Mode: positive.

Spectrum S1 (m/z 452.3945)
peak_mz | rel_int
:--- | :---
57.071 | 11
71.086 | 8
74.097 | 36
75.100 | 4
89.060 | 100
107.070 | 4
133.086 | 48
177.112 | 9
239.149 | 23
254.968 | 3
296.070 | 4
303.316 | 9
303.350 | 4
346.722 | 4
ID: The ion is C24H54NO6+. Likely class: Organooxygen compounds. Estimated probability 1.00. Retention time: 655 s.

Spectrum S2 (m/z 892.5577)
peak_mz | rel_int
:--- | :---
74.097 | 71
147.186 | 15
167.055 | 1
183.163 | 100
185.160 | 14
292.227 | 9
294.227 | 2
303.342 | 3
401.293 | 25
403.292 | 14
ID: Not annotated. Retention time: 658 s.

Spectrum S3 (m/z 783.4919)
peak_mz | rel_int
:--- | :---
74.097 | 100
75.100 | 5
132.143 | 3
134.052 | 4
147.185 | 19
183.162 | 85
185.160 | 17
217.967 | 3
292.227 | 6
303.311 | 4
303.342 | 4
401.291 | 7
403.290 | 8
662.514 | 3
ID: No confident match or formula. Retention time: 675 s.

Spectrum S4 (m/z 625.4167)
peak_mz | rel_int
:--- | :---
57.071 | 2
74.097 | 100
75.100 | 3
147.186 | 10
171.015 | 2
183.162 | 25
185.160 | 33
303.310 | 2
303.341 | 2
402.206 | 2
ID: No confident match or formula. Retention time: 677 s.

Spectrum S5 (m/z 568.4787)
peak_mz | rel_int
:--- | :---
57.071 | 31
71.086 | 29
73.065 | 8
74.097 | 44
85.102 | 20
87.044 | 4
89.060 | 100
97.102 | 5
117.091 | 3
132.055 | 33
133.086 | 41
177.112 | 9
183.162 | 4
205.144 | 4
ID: The ion is C30H66NO8+. Likely class: Organooxygen compounds. Estimated probability 1.00. Retention time: 680 s.

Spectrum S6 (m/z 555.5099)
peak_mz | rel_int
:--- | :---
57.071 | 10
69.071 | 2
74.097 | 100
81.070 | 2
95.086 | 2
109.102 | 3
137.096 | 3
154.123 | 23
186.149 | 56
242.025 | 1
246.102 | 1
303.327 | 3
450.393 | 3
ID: Formula C33H66N2O4 ([M+H]+), rings plus double bonds: 2. No structure assigned. Retention time: 693 s.

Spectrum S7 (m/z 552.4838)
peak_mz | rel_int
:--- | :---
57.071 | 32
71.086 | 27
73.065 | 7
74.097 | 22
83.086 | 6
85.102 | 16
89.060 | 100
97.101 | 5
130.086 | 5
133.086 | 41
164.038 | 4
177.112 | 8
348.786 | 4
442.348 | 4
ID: The ion is C30H66NO7+. Likely class: Organooxygen compounds. Estimated probability 0.99. Retention time: 715 s.

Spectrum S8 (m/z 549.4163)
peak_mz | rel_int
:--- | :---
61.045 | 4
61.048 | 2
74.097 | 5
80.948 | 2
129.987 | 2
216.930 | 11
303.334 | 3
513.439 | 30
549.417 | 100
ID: No annotation. Retention time: 738 s.

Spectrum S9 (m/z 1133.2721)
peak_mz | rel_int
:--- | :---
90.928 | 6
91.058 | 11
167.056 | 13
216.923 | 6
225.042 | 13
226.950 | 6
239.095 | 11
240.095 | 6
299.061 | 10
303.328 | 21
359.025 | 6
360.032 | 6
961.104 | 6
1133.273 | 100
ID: No confident match or formula. Retention time: 823 s.

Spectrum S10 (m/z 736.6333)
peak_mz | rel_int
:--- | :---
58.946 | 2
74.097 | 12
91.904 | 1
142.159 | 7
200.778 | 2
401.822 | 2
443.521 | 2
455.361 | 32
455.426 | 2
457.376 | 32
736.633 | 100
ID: No annotation. Retention time: 833 s.

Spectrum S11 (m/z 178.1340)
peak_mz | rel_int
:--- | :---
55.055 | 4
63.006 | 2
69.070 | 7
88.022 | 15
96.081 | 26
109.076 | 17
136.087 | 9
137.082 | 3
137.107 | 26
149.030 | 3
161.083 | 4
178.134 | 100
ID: The ion is C10H16N3+. Estimated probability 0.99. Retention time: 934 s.

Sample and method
Source given for the study: environmental samples
Acquired on: Q Exactive HF
Preparation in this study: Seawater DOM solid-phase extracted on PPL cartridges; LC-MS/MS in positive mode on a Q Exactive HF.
Run details: extract: PPL solid-phase extraction; setting: ocean cast 43; method: LC-MS/MS positive mode, Q Exactive HF; material: seawater dissolved organic matter
Study: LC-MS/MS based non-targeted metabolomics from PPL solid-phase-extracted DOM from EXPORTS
